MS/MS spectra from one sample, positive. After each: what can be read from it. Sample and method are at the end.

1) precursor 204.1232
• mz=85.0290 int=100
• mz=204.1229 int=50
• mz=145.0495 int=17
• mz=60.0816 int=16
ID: Composition C9H18NO4+; not identified further. Class: Carboxylic acids and derivatives. Retention 1.6 min.
Peaks:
  60.0816 C3H10N+
  85.0290 C4H5O2+
  145.0495 C6H9O4+ (loss of C3H9N)
  204.1229 C9H18NO4+ (precursor)

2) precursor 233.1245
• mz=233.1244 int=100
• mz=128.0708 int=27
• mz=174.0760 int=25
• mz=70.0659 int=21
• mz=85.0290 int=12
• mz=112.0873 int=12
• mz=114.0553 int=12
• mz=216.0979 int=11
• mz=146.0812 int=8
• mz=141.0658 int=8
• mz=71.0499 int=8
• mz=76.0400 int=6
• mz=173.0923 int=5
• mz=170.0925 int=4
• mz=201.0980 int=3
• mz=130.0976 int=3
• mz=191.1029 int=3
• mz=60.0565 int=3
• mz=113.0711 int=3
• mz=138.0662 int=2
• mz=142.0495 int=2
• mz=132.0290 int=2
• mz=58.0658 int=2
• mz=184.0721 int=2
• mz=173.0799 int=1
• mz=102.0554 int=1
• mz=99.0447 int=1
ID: C8H17N4O4+; most likely C8H16N4O4 as [M+H]+. No structure assigned. Class: Carboxylic acids and derivatives. Retention 1.6 min.
Peaks:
  58.0658 C3H8N+
  70.0659 C4H8N+
  71.0499 C4H7O+
  76.0400 C2H6NO2+
  85.0290 C4H5O2+
  99.0447 C5H7O2+
  102.0554 C4H8NO2+
  112.0873 C5H10N3+
  113.0711 C5H9N2O+
  114.0553 C5H8NO2+
  128.0708 C6H10NO2+
  130.0976 C5H12N3O+
  132.0290 C4H6NO4+
  138.0662 C6H8N3O+ (loss of C2H9NO3)
  141.0658 C6H9N2O2+ (loss of C2H8N2O2)
  146.0812 C6H12NO3+ (loss of C2H5N3O)
  170.0925 C7H12N3O2+ (loss of CH5NO2)
  173.0923 C7H13N2O3+ (loss of CH4N2O)
  174.0760 C7H12NO4+ (loss of CH5N3)
  184.0721 C7H10N3O3+ (loss of CH7NO)
  191.1029 C7H15N2O4+ (loss of CH2N2)
  201.0980 C7H13N4O3+ (loss of CH4O)
  216.0979 C8H14N3O4+ (loss of NH3)
  233.1244 C8H17N4O4+ (precursor)
Structure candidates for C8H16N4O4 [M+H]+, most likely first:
  COC(=O)NC(CCCN=C(N)N)C(=O)O, p=0.23
  NC(N)=NCCCC(NC(=O)CO)C(=O)O, p=0.03
  not listed, p=0.74

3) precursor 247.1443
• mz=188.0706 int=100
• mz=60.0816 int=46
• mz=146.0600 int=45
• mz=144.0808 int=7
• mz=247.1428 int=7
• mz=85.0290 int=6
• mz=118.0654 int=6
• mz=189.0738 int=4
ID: [M]+ of C14H19N2O2: Hypaphorine, C[N+](C)(C)C(Cc1c[nH]c2ccccc12)C(=O)O. Class: Carboxylic acids and derivatives. Retention 1.6 min.
Peaks:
  60.0816 C3H10N+ protonated trimethylamine
  85.0290 C4H5O2+
  118.0654 C8H8N+
  144.0808 C10H10N+
  146.0600 C9H8NO+
  188.0706 C11H10NO2+ (loss of C3H9N)
  247.1428 C14H19N2O2+ (precursor)
Structure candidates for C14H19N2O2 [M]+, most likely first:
  Hypaphorine, C[N+](C)(C)C(Cc1c[nH]c2ccccc12)C(=O)O, p=0.91
  not listed, p=0.09

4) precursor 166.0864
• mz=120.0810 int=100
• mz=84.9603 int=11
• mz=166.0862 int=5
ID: Phenylalanine, C9H11NO2, [M+H]+, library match (level 2). SMILES NC(Cc1ccccc1)C(=O)O. Belongs to Organic acids and derivatives / Carboxylic acids and derivatives. Retention 1.7 min.
Peaks:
  120.0810 C8H10N+ (loss of CH2O2)
  166.0862 C9H12NO2+ (precursor)

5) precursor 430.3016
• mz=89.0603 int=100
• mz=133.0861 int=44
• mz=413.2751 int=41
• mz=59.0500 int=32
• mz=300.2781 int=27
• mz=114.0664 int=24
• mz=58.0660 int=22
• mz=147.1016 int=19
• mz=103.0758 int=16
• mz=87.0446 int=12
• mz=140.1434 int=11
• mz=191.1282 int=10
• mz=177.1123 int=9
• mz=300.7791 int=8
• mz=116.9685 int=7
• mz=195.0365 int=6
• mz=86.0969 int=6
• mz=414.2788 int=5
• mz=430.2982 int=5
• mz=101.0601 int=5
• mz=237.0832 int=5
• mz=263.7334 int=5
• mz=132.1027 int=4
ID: Composition C19H44NO9+; not identified further. Class: Organooxygen compounds. Retention 1.7 min.
Peaks:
  59.0500 C3H7O+
  87.0446 C4H7O2+
  89.0603 C4H9O2+
  101.0601 C5H9O2+
  103.0758 C5H11O2+
  133.0861 C6H13O3+
  147.1016 C7H15O3+
  177.1123 C8H17O4+
  191.1282 C9H19O4+
  413.2751 C19H41O9+ (loss of NH3)
  430.2982 C19H44NO9+ (precursor)

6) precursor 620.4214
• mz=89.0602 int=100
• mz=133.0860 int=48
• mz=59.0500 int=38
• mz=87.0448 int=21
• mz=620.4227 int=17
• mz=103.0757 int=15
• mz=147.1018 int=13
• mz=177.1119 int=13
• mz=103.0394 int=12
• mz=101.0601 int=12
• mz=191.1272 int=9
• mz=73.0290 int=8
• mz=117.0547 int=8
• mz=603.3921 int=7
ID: C28H62NO13+; most likely C28H58O13 as [M+NH4]+. No structure assigned. Class: Organooxygen compounds. Retention 1.7 min.
Peaks:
  59.0500 C3H7O+
  73.0290 C3H5O2+
  87.0448 C4H7O2+
  89.0602 C4H9O2+
  101.0601 C5H9O2+
  103.0394 C4H7O3+
  103.0757 C5H11O2+
  117.0547 C5H9O3+
  133.0860 C6H13O3+
  147.1018 C7H15O3+
  177.1119 C8H17O4+
  620.4227 C28H62NO13+ (precursor)

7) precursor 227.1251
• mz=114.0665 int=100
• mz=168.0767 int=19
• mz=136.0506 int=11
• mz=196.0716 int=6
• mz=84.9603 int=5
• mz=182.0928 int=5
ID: Composition C8H15N6O2+; not identified further. Retention 1.7 min.
Peaks:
  114.0665 C4H8N3O+
  136.0506 C6H6N3O+ (loss of C2H9N3O)
  168.0767 C7H10N3O2+ (loss of CH5N3)

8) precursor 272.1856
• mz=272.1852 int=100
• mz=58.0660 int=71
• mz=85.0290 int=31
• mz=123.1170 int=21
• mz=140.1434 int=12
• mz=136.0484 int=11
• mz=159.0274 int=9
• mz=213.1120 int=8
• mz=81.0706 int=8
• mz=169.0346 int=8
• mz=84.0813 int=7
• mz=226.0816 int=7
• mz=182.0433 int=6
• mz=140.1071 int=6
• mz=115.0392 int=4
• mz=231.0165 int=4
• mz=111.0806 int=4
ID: acylcarnitine; CAR 7:1; C14H25NO4; [M+H]+. The chain is known only by its carbons and double bonds. Retention 1.7 min.
Peaks:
  58.0660 C3H8N+
  81.0706 C6H9+
  84.0813 C5H10N+
  85.0290 C4H5O2+
  111.0806 C7H11O+
  115.0392 C5H7O3+
  123.1170 C9H15+
  140.1071 C8H14NO+
  140.1434 C9H18N+
  213.1120 C11H17O4+ (loss of C3H9N)
  272.1852 C14H26NO4+ (precursor)

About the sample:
Organism: Homo sapiens
Acquired on: Q-Exactive MS
Study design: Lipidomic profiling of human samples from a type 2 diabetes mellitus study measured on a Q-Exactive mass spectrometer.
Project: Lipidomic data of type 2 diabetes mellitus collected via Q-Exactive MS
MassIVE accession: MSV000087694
